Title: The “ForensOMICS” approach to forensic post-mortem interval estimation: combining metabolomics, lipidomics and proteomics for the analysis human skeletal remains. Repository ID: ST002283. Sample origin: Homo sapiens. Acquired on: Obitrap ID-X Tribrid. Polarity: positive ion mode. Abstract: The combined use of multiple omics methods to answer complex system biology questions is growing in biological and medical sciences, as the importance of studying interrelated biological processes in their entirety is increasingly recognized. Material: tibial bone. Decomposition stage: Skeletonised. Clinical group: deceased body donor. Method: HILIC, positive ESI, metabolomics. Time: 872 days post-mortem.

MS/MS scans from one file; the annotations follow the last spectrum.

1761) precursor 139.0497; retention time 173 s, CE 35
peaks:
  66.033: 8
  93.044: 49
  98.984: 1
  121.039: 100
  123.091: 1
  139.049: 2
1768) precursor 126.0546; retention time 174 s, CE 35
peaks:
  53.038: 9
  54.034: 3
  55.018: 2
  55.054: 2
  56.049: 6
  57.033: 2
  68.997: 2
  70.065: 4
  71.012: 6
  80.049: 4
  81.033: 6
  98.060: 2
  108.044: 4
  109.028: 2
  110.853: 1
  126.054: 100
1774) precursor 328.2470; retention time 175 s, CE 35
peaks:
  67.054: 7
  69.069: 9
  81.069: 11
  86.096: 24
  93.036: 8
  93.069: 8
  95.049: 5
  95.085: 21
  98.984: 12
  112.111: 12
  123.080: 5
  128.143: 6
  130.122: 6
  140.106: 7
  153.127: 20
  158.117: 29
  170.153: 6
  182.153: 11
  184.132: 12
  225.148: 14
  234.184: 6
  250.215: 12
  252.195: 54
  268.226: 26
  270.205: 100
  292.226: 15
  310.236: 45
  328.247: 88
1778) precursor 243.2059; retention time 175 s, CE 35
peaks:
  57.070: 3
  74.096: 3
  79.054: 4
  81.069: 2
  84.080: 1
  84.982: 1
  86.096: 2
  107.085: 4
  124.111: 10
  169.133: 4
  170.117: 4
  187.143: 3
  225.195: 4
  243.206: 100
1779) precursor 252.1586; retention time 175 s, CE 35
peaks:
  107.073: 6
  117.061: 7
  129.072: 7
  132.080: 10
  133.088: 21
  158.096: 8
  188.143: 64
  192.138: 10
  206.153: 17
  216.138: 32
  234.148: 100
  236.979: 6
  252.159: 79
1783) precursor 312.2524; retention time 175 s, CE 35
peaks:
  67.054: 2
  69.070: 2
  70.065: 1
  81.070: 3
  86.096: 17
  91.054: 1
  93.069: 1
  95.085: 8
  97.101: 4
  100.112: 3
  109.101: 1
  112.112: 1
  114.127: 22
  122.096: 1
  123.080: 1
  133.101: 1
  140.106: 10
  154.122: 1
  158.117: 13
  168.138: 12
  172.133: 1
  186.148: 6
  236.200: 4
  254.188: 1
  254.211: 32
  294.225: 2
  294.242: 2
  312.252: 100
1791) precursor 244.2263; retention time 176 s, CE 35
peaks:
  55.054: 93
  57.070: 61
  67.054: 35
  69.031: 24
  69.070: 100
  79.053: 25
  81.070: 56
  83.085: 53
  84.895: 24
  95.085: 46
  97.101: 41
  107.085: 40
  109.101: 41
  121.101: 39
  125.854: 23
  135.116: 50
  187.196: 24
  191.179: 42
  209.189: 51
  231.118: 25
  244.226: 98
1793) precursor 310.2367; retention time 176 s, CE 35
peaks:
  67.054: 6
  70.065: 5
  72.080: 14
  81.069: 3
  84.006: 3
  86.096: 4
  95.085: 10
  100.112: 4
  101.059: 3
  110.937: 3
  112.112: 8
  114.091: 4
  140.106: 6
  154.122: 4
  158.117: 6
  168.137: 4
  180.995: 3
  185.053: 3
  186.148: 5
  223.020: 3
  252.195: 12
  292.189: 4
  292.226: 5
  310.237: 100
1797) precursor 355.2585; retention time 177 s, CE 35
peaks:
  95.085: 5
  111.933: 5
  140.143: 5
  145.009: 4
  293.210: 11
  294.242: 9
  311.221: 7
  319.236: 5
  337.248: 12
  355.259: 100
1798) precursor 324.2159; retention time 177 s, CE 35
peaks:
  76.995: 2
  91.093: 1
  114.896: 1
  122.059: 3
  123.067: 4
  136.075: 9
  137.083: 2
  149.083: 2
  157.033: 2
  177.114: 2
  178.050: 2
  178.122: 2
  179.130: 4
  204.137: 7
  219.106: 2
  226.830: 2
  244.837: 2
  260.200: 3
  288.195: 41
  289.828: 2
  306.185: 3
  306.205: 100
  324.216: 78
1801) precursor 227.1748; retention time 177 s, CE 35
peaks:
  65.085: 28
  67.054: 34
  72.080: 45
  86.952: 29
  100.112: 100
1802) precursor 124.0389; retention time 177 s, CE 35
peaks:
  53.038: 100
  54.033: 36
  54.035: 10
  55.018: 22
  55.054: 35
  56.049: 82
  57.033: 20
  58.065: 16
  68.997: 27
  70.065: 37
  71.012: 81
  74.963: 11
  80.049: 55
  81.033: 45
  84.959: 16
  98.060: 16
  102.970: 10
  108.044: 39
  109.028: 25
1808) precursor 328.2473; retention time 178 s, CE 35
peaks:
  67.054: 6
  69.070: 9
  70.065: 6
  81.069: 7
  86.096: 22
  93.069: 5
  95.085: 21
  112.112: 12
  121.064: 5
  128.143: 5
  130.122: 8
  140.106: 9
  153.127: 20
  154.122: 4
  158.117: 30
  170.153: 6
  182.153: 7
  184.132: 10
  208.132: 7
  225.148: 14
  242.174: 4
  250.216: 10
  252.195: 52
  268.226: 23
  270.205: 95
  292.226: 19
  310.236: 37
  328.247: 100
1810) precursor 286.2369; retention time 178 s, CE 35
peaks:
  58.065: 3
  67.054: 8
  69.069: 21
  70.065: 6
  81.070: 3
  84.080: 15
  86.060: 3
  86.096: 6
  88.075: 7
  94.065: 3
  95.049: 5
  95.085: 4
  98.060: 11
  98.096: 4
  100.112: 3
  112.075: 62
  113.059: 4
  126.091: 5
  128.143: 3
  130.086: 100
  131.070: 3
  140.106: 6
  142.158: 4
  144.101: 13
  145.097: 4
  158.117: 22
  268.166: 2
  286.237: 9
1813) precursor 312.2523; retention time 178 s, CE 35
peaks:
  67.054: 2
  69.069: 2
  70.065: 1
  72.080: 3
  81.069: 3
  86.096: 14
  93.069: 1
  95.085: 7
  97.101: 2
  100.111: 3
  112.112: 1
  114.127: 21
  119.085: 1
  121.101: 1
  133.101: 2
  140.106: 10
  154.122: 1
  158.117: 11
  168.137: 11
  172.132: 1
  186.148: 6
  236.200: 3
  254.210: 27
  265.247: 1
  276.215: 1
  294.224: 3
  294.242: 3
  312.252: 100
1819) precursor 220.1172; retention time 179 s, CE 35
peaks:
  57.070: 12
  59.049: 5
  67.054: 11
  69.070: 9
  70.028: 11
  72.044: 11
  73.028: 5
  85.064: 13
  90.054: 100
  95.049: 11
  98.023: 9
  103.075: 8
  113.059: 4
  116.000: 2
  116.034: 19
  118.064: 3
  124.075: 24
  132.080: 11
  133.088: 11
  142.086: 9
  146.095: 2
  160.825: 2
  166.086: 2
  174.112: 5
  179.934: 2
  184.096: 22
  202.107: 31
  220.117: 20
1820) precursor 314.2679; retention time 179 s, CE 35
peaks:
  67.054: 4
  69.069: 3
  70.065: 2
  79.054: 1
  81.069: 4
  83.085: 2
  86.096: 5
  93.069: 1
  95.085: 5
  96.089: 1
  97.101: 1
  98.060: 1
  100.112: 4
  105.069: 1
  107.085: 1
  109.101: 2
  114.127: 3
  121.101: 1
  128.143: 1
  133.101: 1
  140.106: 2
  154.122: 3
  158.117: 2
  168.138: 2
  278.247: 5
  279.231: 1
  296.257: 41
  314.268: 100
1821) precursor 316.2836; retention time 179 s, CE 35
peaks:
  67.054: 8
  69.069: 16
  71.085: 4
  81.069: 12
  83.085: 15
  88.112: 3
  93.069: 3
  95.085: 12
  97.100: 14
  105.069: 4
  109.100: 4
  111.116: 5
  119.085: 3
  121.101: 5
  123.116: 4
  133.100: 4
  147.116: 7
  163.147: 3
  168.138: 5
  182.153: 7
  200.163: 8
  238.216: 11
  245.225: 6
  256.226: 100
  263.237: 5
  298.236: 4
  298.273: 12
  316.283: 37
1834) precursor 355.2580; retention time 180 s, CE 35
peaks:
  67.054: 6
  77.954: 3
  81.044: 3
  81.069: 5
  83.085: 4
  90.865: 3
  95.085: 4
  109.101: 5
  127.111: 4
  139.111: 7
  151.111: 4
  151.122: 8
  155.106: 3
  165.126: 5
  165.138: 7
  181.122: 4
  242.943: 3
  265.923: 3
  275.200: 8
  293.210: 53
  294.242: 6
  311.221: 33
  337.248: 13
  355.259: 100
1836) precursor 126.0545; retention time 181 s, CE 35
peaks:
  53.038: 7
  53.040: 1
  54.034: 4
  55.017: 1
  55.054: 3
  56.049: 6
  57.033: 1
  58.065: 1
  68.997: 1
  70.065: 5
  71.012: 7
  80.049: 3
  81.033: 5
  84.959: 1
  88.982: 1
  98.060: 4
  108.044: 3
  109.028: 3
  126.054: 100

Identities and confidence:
1761 (139.0497): Likely formula C6H6N2O2 ([M+H]+, ion C6H7N2O2+).
Ranked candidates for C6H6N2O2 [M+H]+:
  Urocanic acid, O=C(O)C=Cc1cnc[nH]1 (0.47)
  2-aminonicotinic acid, Nc1ncccc1C(=O)O (0.09)
  none of these (0.44)
1768 (126.0546): The ion is C6H8NO2+.
1774 (328.2470): Fragments: 310.236 C18H32NO3+, 270.205 C15H28NO3+, 268.226 C16H30NO2+, 252.195 C15H26NO2+, 158.117 C8H16NO2+, 86.096 C5H12N+. The ion is C18H34NO4+.
1778 (243.2059): Main product ions: 225.195 C13H25N2O+, 170.117 C9H16NO2+, 169.133 C9H17N2O+, 124.111 C8H14N+, 107.085 C8H11+, 79.054 C6H7+. Likely formula C13H26N2O2 ([M+H]+, ion C13H27N2O2+).
1779 (252.1586): Fragment formulas: 234.148 C14H20NO2+, 216.138 C14H18NO+, 206.153 C13H20NO+, 188.143 C13H18N+. Likely formula C14H21NO3 ([M+H]+, ion C14H22NO3+).
1783 (312.2524): The ion is C18H34NO3+.
1791 (244.2263): The ion is C14H30NO2+. Likely class: Fatty Acyls.
1793 (310.2367): Fragment formulas: 252.195 C15H26NO2+, 140.106 C8H14NO+, 112.112 C7H14N+, 95.085 C7H11+, 72.080 C4H10N+, 67.054 C5H7+. Ion formula probably C18H32NO3+.
1797 (355.2585): Main product ions: 337.248 C19H33N2O3+, 319.236 C19H31N2O2+, 294.242 C18H32NO2+, 293.210 C18H29O3+, 140.143 C9H18N+, 95.085 C7H11+. Ion formula probably C19H35N2O4+.
Ranked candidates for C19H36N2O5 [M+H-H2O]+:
  Lipoxamycin, CC(C)CCCC(=O)CCCCCCC(=O)CCN(O)C(=O)C(N)CO (0.14)
  none of these (0.86)
1798 (324.2159): Likely formula C18H29NO4 ([M+H]+, ion C18H30NO4+).
1801 (227.1748): The ion is C12H23N2O2+.
1802 (124.0389): The ion is C6H6NO2+.
1808 (328.2473): Fragments: 310.236 C18H32NO3+, 270.205 C15H28NO3+, 268.226 C16H30NO2+, 252.195 C15H26NO2+, 158.117 C8H16NO2+, 86.096 C5H12N+. The ion is C18H34NO4+.
1810 (286.2369): Ion formula probably C16H32NO3+.
1813 (312.2523): Main product ions: 254.210 C15H28NO2+, 168.137 C10H18NO+, 158.117 C8H16NO2+, 140.106 C8H14NO+, 114.127 C7H16N+, 86.096 C5H12N+. The ion is C18H34NO3+.
1819 (220.1172): The precursor loses H2O (water) to 202.107, H4O2 (two waters) to 184.096. pantothenic acid, C9H17NO5, [M+H]+, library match (level 2). SMILES C(=O)(O)CCNC(=O)C(O)C(C)(C)CO. Class: Organooxygen compounds.
1820 (314.2679): Main product ions: 296.257 C18H34NO2+, 278.247 C18H32NO+, 100.112 C6H14N+, 95.085 C7H11+, 86.096 C5H12N+, 81.069 C6H9+. Likely formula C18H35NO3 ([M+H]+, ion C18H36NO3+).
1821 (316.2836): Peaks explained: 256.226 C15H30NO2+, 97.100 C7H13+, 95.085 C7H11+, 83.085 C6H11+, 81.069 C6H9+, 69.069 C5H9+. The ion is C18H38NO3+. Likely class: Fatty Acyls.
1834 (355.2580): Ion formula probably C19H35N2O4+.
1836 (126.0545): The ion is C6H8NO2+.
